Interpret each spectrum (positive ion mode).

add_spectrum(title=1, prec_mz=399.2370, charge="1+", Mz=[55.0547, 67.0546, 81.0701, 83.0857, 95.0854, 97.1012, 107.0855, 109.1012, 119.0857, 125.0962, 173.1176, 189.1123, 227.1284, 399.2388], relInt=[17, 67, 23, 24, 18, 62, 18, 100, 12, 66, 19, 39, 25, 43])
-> The ion is C21H35O7+. Possibly formed in the source. (p = 0.90). RT = 301 s.
Peak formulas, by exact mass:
- 399.2388 = C21H35O7+ precursor
- 227.1284 = C12H19O4+
- 189.1123 = C9H17O4+
- 173.1176 = C9H17O3+
- 125.0962 = C8H13O+
- 119.0857 = C9H11+
- 109.1012 = C8H13+
- 107.0855 = C8H11+
- 97.1012 = C7H13+
- 95.0854 = C7H11+
- 83.0857 = C6H11+
- 81.0701 = C6H9+
- 67.0546 = C5H7+
- 55.0547 = C4H7+

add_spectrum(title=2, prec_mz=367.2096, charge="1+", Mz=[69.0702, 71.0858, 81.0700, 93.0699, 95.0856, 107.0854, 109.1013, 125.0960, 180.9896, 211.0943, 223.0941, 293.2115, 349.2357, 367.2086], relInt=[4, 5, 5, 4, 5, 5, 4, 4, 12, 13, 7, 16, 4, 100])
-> Ion C18H32NaO6+, likely [M+Na]+ of C18H32O6; structure open. (p = 0.91). RT = 289 s.
Peak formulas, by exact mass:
- 367.2086 = C18H32NaO6+ precursor
- 293.2115 = C18H29O3+
- 223.0941 = C10H16NaO4+
- 211.0943 = C9H16NaO4+
- 125.0960 = C8H13O+
- 109.1013 = C8H13+
- 107.0854 = C8H11+
- 95.0856 = C7H11+
- 93.0699 = C7H9+
- 81.0700 = C6H9+
- 71.0858 = C5H11+
- 69.0702 = C5H9+

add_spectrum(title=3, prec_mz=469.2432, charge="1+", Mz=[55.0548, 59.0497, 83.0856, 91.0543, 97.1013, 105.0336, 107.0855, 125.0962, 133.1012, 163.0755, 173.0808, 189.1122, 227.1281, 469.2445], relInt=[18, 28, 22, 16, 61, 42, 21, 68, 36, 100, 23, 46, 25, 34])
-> The ion is C24H37O9+. Another ion of the same compound would help confirm this. (p = 0.93). RT = 290 s.
Peak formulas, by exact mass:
- 469.2445 = C24H37O9+ precursor
- 227.1281 = C12H19O4+
- 189.1122 = C9H17O4+
- 173.0808 = C8H13O4+
- 163.0755 = C10H11O2+
- 133.1012 = C10H13+
- 125.0962 = C8H13O+
- 107.0855 = C8H11+
- 105.0336 = C7H5O+
- 97.1013 = C7H13+
- 91.0543 = C7H7+
- 83.0856 = C6H11+
- 59.0497 = C3H7O+
- 55.0548 = C4H7+

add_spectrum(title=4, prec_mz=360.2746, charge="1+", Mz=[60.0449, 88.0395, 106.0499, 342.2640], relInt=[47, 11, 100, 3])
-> Ion C19H38NO5+, likely [M+H]+ of C19H37NO5; structure open. (p = 0.98). RT = 299 s.
Structure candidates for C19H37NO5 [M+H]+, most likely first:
- O=C(CCCCCCCCCCCCCCCO)NC(CO)C(=O)O (in silico): 0.10
- 3-hydroxyhexadecanoyl serine, CCCCCCCCCCCCCC(O)CC(=O)NC(CO)C(=O)O (in silico): 0.04
- other: 0.86
Peak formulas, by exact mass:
- 106.0499 = C3H8NO3+
- 88.0395 = C3H6NO2+
- 60.0449 = C2H6NO+

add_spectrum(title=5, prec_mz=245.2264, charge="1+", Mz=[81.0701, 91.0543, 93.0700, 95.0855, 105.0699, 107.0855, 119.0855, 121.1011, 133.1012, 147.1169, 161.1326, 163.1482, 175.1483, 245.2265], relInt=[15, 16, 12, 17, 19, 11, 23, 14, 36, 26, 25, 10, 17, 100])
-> The ion is C18H29+. (p = 1.00). RT = 302 s.
Peak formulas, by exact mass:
- 245.2265 = C18H29+ precursor
- 175.1483 = C13H19+
- 163.1482 = C12H19+
- 161.1326 = C12H17+
- 147.1169 = C11H15+
- 133.1012 = C10H13+
- 121.1011 = C9H13+
- 119.0855 = C9H11+
- 107.0855 = C8H11+
- 105.0699 = C8H9+
- 95.0855 = C7H11+
- 93.0700 = C7H9+
- 91.0543 = C7H7+
- 81.0701 = C6H9+

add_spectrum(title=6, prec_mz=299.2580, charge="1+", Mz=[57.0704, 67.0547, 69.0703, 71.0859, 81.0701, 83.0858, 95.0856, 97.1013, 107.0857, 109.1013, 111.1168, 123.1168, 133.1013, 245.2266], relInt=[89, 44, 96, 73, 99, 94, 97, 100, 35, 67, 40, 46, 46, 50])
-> The ion is C18H35O3+. (p = 1.00). RT = 295 s.
Peak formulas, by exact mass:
- 245.2266 = C18H29+
- 133.1013 = C10H13+
- 123.1168 = C9H15+
- 111.1168 = C8H15+
- 109.1013 = C8H13+
- 107.0857 = C8H11+
- 97.1013 = C7H13+
- 95.0856 = C7H11+
- 83.0858 = C6H11+
- 81.0701 = C6H9+
- 71.0859 = C5H11+
- 69.0703 = C5H9+
- 67.0547 = C5H7+
- 57.0704 = C4H9+

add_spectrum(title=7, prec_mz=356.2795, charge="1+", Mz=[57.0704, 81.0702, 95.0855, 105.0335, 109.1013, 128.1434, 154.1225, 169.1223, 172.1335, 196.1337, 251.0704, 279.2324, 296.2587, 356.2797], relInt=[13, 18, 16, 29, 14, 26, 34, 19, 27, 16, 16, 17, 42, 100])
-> The ion is C20H38NO4+. (p = 0.99). RT = 299 s.
Peak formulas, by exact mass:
- 356.2797 = C20H38NO4+ precursor
- 296.2587 = C18H34NO2+
- 279.2324 = C18H31O2+
- 196.1337 = C11H18NO2+
- 172.1335 = C9H18NO2+
- 169.1223 = C10H17O2+
- 154.1225 = C9H16NO+
- 128.1434 = C8H18N+
- 109.1013 = C8H13+
- 105.0335 = C7H5O+
- 95.0855 = C7H11+
- 81.0702 = C6H9+
- 57.0704 = C4H9+

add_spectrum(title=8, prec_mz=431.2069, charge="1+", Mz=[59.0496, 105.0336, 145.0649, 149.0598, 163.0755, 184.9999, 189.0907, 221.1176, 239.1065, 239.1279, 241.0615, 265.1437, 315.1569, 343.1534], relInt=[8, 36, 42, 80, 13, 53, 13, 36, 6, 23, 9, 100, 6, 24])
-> Unknown. RT = 285 s

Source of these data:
Organism: Homo sapiens
Acquired on: Q Exactive
Sample metadata: clinical group: Staphylococcus aureus device infection; treatment: bacteriophage therapy with antibiotics; time: day 11; method: C18 reverse phase, positive ESI, Q Exactive; extract: ethanol-water (1:1); material: skin swab
Dataset: Bacteriophage
Tags: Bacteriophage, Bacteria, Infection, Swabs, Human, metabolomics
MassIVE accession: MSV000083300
